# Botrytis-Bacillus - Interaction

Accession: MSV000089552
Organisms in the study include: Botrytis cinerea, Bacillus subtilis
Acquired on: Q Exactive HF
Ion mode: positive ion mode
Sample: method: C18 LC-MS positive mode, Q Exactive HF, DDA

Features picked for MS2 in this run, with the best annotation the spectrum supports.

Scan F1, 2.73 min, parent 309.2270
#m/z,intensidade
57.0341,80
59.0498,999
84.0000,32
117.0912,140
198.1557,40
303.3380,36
Ion C15H33O6+, likely [M+H]+ of C15H32O6; structure open. Likely class: Organooxygen compounds.
Ranked candidates for C15H32O6 [M+H]+: PPG (5), CC(O)COC(C)COC(C)COC(C)COC(C)CO (0.28) | CC(O)COCC(C)OC(C)COCC(C)OC(C)CO (0.08) | CC(O)COC(C)COCC(C)OCC(C)OCC(C)O (0.04) | OCCCOCCCOCCCOCCCOCCCO (0.03) | something else (0.57)
Peaks: m/z 57.0341 C3H5O+ | m/z 59.0498 C3H7O+ | m/z 117.0912 C6H13O2+

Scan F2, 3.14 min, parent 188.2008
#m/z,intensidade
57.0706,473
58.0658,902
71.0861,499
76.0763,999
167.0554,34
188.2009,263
Ion C11H26NO+, likely [M+H]+ of C11H25NO; structure open.
Peaks: m/z 57.0706 C4H9+ | m/z 58.0658 C3H8N+ | m/z 71.0861 C5H11+ | m/z 76.0763 C3H10NO+ | m/z 188.2009 precursor

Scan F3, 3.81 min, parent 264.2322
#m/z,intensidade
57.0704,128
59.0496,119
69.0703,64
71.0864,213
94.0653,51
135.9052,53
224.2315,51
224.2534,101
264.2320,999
The ion is C17H30NO+.
Peaks: m/z 57.0704 C4H9+ | m/z 59.0496 C3H7O+ | m/z 69.0703 C5H9+ | m/z 71.0864 C5H11+ | m/z 94.0653 C6H8N+ | m/z 264.2320 precursor

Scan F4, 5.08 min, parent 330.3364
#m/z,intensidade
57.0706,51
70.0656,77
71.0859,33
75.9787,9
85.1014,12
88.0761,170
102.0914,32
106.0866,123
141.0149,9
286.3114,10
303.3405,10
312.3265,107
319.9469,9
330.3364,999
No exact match. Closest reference: Lauryldiethanolamine, CCCCCCCCCCCCN(CCO)CCO ([M+H]+ 274.2741), shifted by +56.0626 (+C4H8). Ion C20H44NO2+, neutral C20H43NO2. Suggests C4H8 more (longer chain). The scaffold is a hypothesis.
Peaks: m/z 57.0706 C4H9+ | m/z 70.0656 C4H8N+ | m/z 71.0859 C5H11+ | m/z 85.1014 C6H13+ | m/z 88.0761 C4H10NO+ | m/z 102.0914 C5H12NO+ | m/z 106.0866 C4H12NO2+ | m/z 286.3114 C18H40NO+ (loss of C2H4O) | m/z 312.3265 C20H42NO+ (loss of H2O) | m/z 330.3364 precursor

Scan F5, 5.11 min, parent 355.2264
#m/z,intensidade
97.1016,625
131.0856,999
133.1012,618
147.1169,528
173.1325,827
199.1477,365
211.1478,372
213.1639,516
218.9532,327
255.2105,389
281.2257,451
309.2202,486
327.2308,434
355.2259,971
The ion is C23H31O3+.
Peaks: m/z 97.1016 C7H13+ | m/z 131.0856 C10H11+ | m/z 133.1012 C10H13+ | m/z 147.1169 C11H15+ | m/z 173.1325 C13H17+ | m/z 199.1477 C15H19+ | m/z 211.1478 C16H19+ | m/z 213.1639 C16H21+ | m/z 255.2105 C19H27+ | m/z 355.2259 precursor

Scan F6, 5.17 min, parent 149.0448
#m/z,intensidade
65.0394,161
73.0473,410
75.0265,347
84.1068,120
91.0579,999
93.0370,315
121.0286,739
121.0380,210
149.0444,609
No annotation.

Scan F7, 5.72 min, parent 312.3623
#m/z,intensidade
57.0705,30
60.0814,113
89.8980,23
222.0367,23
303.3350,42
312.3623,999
The ion is C21H46N+. Likely class: Organonitrogen compounds.
Ranked candidates for C21H46N [M]+: trimethyl(octadecyl)azanium, CCCCCCCCCCCCCCCCCC[N+](C)(C)C (0.30) | something else (0.70)
Peaks: m/z 57.0705 C4H9+ | m/z 60.0814 C3H10N+ | m/z 312.3623 precursor

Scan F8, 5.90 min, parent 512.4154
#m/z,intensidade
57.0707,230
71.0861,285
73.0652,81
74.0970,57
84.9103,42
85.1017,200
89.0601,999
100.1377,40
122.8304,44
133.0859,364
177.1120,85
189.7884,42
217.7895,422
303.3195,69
Ion C26H58NO8+, likely [M+NH4]+ of C26H54O8; structure open. Likely class: Organooxygen compounds.
Ranked candidates for C26H54O8 [M+NH4]+: Dodecylheptaglycol, CCCCCCCCCCCCOCCOCCOCCOCCOCCOCCOCCO (0.53) | something else (0.47)
Peaks: m/z 57.0707 C4H9+ | m/z 71.0861 C5H11+ | m/z 73.0652 C4H9O+ | m/z 85.1017 C6H13+ | m/z 89.0601 C4H9O2+ | m/z 133.0859 C6H13O3+ | m/z 177.1120 C8H17O4+

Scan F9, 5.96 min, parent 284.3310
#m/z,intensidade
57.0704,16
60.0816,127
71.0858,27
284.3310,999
Ion C19H42N+, likely [M]+ of C19H42N; structure open. Likely class: Organonitrogen compounds.
Ranked candidates for C19H42N [M]+: cetrimonium, CCCCCCCCCCCCCCCC[N+](C)(C)C (0.18) | something else (0.82)
Peaks: m/z 57.0704 C4H9+ | m/z 60.0816 C3H10N+ | m/z 71.0858 C5H11+ | m/z 284.3310 precursor

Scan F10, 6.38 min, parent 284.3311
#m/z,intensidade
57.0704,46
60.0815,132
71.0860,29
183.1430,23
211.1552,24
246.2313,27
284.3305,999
Ion C19H42N+, likely [M]+ of C19H42N; structure open. Likely class: Organonitrogen compounds.
Ranked candidates for C19H42N [M]+: cetrimonium, CCCCCCCCCCCCCCCC[N+](C)(C)C (0.17) | something else (0.83)
Peaks: m/z 57.0704 C4H9+ | m/z 60.0815 C3H10N+ | m/z 71.0860 C5H11+ | m/z 284.3305 precursor
